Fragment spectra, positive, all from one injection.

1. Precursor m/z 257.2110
55.0545 [228] "C4H7+" | 57.0701 [117] "C4H9+" | 67.0543 [228] "C5H7+" | 69.0699 [254] "C5H9+" | 71.0492 [136] "C4H7O+" | 81.0699 [614] "C6H9+" | 83.0855 [603] "C6H11+" | 85.0648 [109] "C5H9O+" | 93.0701 [109] "C7H9+" | 95.0856 [999] "C7H11+" | 97.1013 [390] "C7H13+" | 107.0855 [165] "C8H11+" | 109.1012 [733] "C8H13+" | 119.0857 [93] | 123.1168 [377] "C9H15+" | 133.1010 [124] | 147.1171 [101] | 149.1327 [81] | 179.1796 [306] | 189.1638 [280] | 207.1746 [83] | 243.1955 [697]
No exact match. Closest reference: FA 16:1 ([M+H]+ 255.2319), shifted by +1.9793 (+O -CH2). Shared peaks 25, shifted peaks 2. Ion C15H29O3+, neutral C15H28O3. The link is tentative. Observed at 5.6 min.

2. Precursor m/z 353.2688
55.0181 [538] "C3H3O+" | 55.0545 [322] "C4H7+" | 57.0338 [157] "C3H5O+" | 67.0543 [449] "C5H7+" | 69.0699 [862] "C5H9+" | 79.0542 [288] "C6H7+" | 81.0698 [735] "C6H9+" | 83.0490 [215] "C5H7O+" | 83.0855 [167] "C6H11+" | 93.0700 [411] "C7H9+" | 95.0856 [816] "C7H11+" | 97.0648 [170] "C6H9O+" | 97.1013 [185] "C7H13+" | 107.0855 [342] "C8H11+" | 109.1011 [367] "C8H13+" | 121.1011 [424] | 123.1167 [214] "C9H15+" | 135.1167 [200] "C10H15+" | 139.1116 [999] "C9H15O+" | 251.2366 [336] "C17H31O+" | 279.2316 [619] "C18H31O2+ loss of C3H6O2" | 353.2688 [289] "C21H37O4+ precursor"
Ion formula C21H37O4+; adduct and structure open. Confidence 1.00. Observed at 5.6 min.

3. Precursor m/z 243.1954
55.0545 [305] "C4H7+" | 57.0702 [261] "C4H9+" | 67.0543 [313] "C5H7+" | 69.0700 [282] "C5H9+" | 71.0492 [155] "C4H7O+" | 71.0856 [189] "C5H11+" | 81.0699 [737] "C6H9+" | 83.0856 [581] "C6H11+" | 85.0647 [117] "C5H9O+" | 93.0701 [112] "C7H9+" | 95.0856 [999] "C7H11+" | 97.1013 [317] "C7H13+" | 102.0553 [113] | 107.0854 [118] "C8H11+" | 109.1012 [768] "C8H13+" | 123.1169 [310] "C9H15+" | 133.1011 [133] "C10H13+" | 141.1272 [113] "C9H17O+" | 147.1171 [109] "C11H15+ loss of C3H12O3" | 179.1795 [185] "C13H23+ loss of CH2O2 + H2O" | 189.1638 [176] "C14H21+ loss of 3 H2O" | 243.1936 [362] "C14H27O3+ precursor"
C14H27O3+; most likely C14H26O3 as [M+H]+. No structure assigned. Confidence 0.91. Observed at 5.6 min.

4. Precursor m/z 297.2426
55.0545 [176] "C4H7+" | 57.0702 [272] "C4H9+" | 67.0543 [250] "C5H7+" | 69.0700 [327] "C5H9+" | 71.0491 [134] "C4H7O+" | 71.0856 [122] "C5H11+" | 79.0542 [123] "C6H7+" | 81.0699 [445] "C6H9+" | 83.0856 [187] "C6H11+" | 85.0648 [151] "C5H9O+" | 93.0700 [250] "C7H9+" | 95.0856 [485] "C7H11+" | 107.0856 [206] "C8H11+" | 109.1012 [285] "C8H13+" | 121.1013 [250] | 123.0804 [124] "C8H11O+" | 123.1168 [177] "C9H15+" | 135.1167 [194] "C10H15+" | 149.1329 [119] "C11H17+" | 233.2265 [151] "C17H29+ loss of CH2O2 + H2O" | 261.2215 [160] "C18H29O+ loss of 2 H2O" | 279.2320 [999] "C18H31O2+ loss of H2O"
Ion formula C18H33O3+; adduct and structure open. Confidence 1.00. Observed at 5.6 min.

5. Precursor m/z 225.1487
55.0545 [54] "C4H7+" | 57.0701 [83] "C4H9+" | 67.0543 [78] "C5H7+" | 69.0699 [62] "C5H9+" | 71.0491 [28] "C4H7O+" | 71.0855 [32] "C5H11+" | 81.0698 [110] "C6H9+" | 83.0855 [51] "C6H11+" | 93.0698 [25] "C7H9+" | 95.0493 [23] "C6H7O+" | 95.0856 [131] "C7H11+" | 97.1012 [33] "C7H13+" | 105.0335 [117] "C7H5O+" | 107.0854 [24] "C8H11+" | 109.1011 [79] "C8H13+" | 119.0492 [41] "C8H7O+" | 123.1168 [52] "C9H15+" | 151.1123 [26] "C10H15O+ loss of C3H6O2" | 179.1792 [29] | 197.1282 [23] | 207.1743 [49] | 225.1486 [999] "C13H21O3+ precursor"
C13H21O3+; most likely C13H20O3 as [M+H]+. No structure assigned. Confidence 0.99. Observed at 5.6 min.

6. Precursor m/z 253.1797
55.0546 [162] "C4H7+" | 57.0702 [143] "C4H9+" | 67.0544 [141] "C5H7+" | 69.0700 [137] "C5H9+" | 71.0856 [333] "C5H11+" | 81.0699 [244] "C6H9+" | 93.0700 [190] "C7H9+" | 95.0493 [192] "C6H7O+" | 95.0856 [329] "C7H11+" | 99.0805 [284] "C6H11O+" | 105.0700 [174] "C8H9+" | 107.0855 [135] "C8H11+" | 109.1013 [167] "C8H13+" | 119.0855 [234] "C9H11+" | 133.1012 [239] "C10H13+" | 137.0961 [281] "C9H13O+" | 151.1120 [248] "C10H15O+" | 189.1637 [140] "C14H21+ loss of CH2O2 + H2O" | 191.1430 [424] "C13H19O+ loss of C2H6O2" | 207.1746 [136] "C14H23O+ loss of CH2O2" | 235.1695 [672] "C15H23O2+ loss of H2O" | 253.1799 [999] "C15H25O3+ precursor"
C15H25O3+; most likely C15H24O3 as [M+H]+. No structure assigned. Confidence 0.82. Observed at 5.7 min.
Possible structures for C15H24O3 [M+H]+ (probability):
3-Methyl-5-pentyl-2-furanpentanoic acid, CCCCCc1cc(C)c(CCCCC(=O)O)o1: 0.36
5-(4-methyl-5-pentylfuran-2-yl)pentanoic acid, CCCCCc1oc(CCCCC(=O)O)cc1C: 0.04
CCCCc1ccc(CCCCCCC(=O)O)o1 (in silico): 0.03
5-(5-hexylfuran-2-yl)pentanoic acid, CCCCCCc1ccc(CCCCC(=O)O)o1: 0.03
other: 0.54

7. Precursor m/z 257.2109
55.0545 [246] "C4H7+" | 57.0338 [107] "C3H5O+" | 57.0701 [207] "C4H9+" | 67.0543 [278] "C5H7+" | 69.0699 [272] "C5H9+" | 71.0492 [172] "C4H7O+" | 81.0699 [616] "C6H9+" | 83.0855 [624] "C6H11+" | 85.0648 [230] "C5H9O+" | 93.0700 [117] "C7H9+" | 95.0856 [968] "C7H11+" | 97.1013 [457] "C7H13+" | 107.0855 [179] "C8H11+" | 109.1012 [782] "C8H13+" | 123.1167 [397] "C9H15+" | 133.1011 [155] "C10H13+" | 147.1170 [104] | 179.1792 [298] "C13H23+ loss of C2H6O3" | 189.1636 [338] "C14H21+ loss of CH8O3" | 197.1900 [129] "C13H25O+ loss of C2H4O2" | 207.1742 [94] "C14H23O+ loss of CH6O2" | 243.1955 [999] "C14H27O3+ loss of CH2"
Ion formula C15H29O3+; adduct and structure open. Confidence 1.00. Observed at 5.7 min.

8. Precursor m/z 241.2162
55.0546 [264] "C4H7+" | 57.0702 [999] "C4H9+" | 67.0543 [412] "C5H7+" | 69.0699 [519] "C5H9+" | 71.0856 [861] "C5H11+" | 81.0699 [751] "C6H9+" | 83.0855 [342] "C6H11+" | 85.0649 [169] "C5H9O+" | 91.0543 [170] "C7H7+" | 93.0368 [221] | 93.0701 [228] "C7H9+" | 95.0856 [477] "C7H11+" | 97.1012 [287] "C7H13+" | 107.0855 [234] "C8H11+" | 109.1011 [375] "C8H13+" | 121.1011 [265] | 123.1167 [423] "C9H15+" | 135.1167 [344] | 141.1273 [647] | 149.1327 [211] | 205.1952 [262] "C15H25+ loss of 2 H2O" | 223.2062 [296] "C15H27O+ loss of H2O"
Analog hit: 16-hydroxypalmitic acid | O=C(O)CCCCCCCCCCCCCCCO | [M+H-H2O]+ | delta -14.0157 | -CH2. (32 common, 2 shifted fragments) Ion formula C15H29O2+. Treat the relationship as a lead only. Observed at 5.7 min.

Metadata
Species: Labrenzia alba
Mass spectrometer: Q Exactive Plus
Preparation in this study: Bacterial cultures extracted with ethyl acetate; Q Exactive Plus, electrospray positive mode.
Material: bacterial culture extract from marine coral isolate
Extract: ethyl acetate
Method: Q Exactive Plus, positive ESI
Dataset: 18 Bacterial Strains 03092020
Repository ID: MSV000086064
